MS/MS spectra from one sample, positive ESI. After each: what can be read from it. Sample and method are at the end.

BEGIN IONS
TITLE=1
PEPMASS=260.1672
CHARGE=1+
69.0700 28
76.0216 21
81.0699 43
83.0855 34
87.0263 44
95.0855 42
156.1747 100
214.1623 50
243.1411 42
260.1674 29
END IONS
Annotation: Ion formula C13H26NO2S+; adduct and structure open. Retention 531 s.
Peak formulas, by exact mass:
69.0700 C5H9+ loss of C8H17NO2S
76.0216 C2H6NS+ loss of C11H20O2
81.0699 C6H9+ loss of C7H17NO2S
83.0855 C6H11+ loss of C7H15NO2S
87.0263 C4H7S+ loss of C9H19NO2
95.0855 C7H11+ loss of C6H15NO2S
156.1747 C10H22N+ loss of C3H4O2S
214.1623 C12H24NS+ loss of CH2O2
243.1411 C13H23O2S+ loss of NH3
260.1674 C13H26NO2S+ (precursor)

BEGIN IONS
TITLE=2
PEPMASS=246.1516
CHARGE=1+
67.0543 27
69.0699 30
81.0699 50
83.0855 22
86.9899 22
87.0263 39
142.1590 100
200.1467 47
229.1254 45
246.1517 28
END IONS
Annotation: Ion formula C12H24NO2S+; adduct and structure open. Likely class: Carboxylic acids and derivatives. Retention 535 s.
Peak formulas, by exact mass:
67.0543 C5H7+ loss of C7H17NO2S
69.0699 C5H9+ loss of C7H15NO2S
81.0699 C6H9+ loss of C6H15NO2S
83.0855 C6H11+ loss of C6H13NO2S
86.9899 C3H3OS+ loss of C9H21NO
87.0263 C4H7S+ loss of C8H17NO2
142.1590 C9H20N+ loss of C3H4O2S
200.1467 C11H22NS+ loss of CH2O2
229.1254 C12H21O2S+ loss of NH3
246.1517 C12H24NO2S+ (precursor)

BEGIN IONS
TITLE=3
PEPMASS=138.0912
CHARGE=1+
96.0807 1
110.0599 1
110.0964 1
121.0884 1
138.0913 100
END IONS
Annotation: Ion formula C8H12NO+; adduct and structure open. Retention 536 s.
Ranked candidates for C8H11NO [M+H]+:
0.07 3-methyl-2-azabicyclo[2.2.2]oct-2-en-5-one, CC1=NC2CCC1C(=O)C2
0.05 N-[(3E,5Z)-hepta-1,3,5-trien-3-yl]formamide, C=CC(=CC=CC)NC=O
0.05 4,5-dimethyl-1,3-dihydroazepin-2-one, CC1=C(C)CC(=O)NC=C1
0.83 none of these
Peak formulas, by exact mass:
96.0807 C6H10N+ loss of C2H2O
110.0599 C6H8NO+ loss of C2H4
110.0964 C7H12N+ loss of CO
121.0884 C8H11N+•
138.0913 C8H12NO+ (precursor)

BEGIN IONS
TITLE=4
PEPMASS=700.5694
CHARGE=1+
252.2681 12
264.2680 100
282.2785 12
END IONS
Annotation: Lipid: HexCer 18:1;O2/16:0 (C40H77NO8, [M+H]+). Retention 545 s.
Peak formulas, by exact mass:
252.2681 C17H34N+
264.2680 C18H34N+
282.2785 C18H36NO+

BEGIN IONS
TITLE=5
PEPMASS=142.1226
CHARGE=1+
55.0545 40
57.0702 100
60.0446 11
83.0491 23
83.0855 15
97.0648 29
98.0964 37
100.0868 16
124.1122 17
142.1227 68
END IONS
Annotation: Ion formula probably C8H16NO+. Retention 547 s.
Peak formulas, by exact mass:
55.0545 C4H7+ loss of C4H9NO
57.0702 C4H9+ loss of C4H7NO
60.0446 C2H6NO+ loss of C6H10
83.0491 C5H7O+ loss of C3H9N
83.0855 C6H11+ loss of C2H5NO
97.0648 C6H9O+ loss of C2H7N
98.0964 C6H12N+ loss of C2H4O
124.1122 C8H14N+ loss of H2O
142.1227 C8H16NO+ (precursor)

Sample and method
Source: Mus musculus
Instrument: Thermo Exactive Plus Orbitrap
Run details: genotype: wild type; material: bone marrow-derived macrophages; time: 9 h; treatment: cystine starvation; method: HILIC, positive mode; chromatography: HILIC; XBridge BEH Amide (150 x 2.1mm, 2.5um)
Dataset: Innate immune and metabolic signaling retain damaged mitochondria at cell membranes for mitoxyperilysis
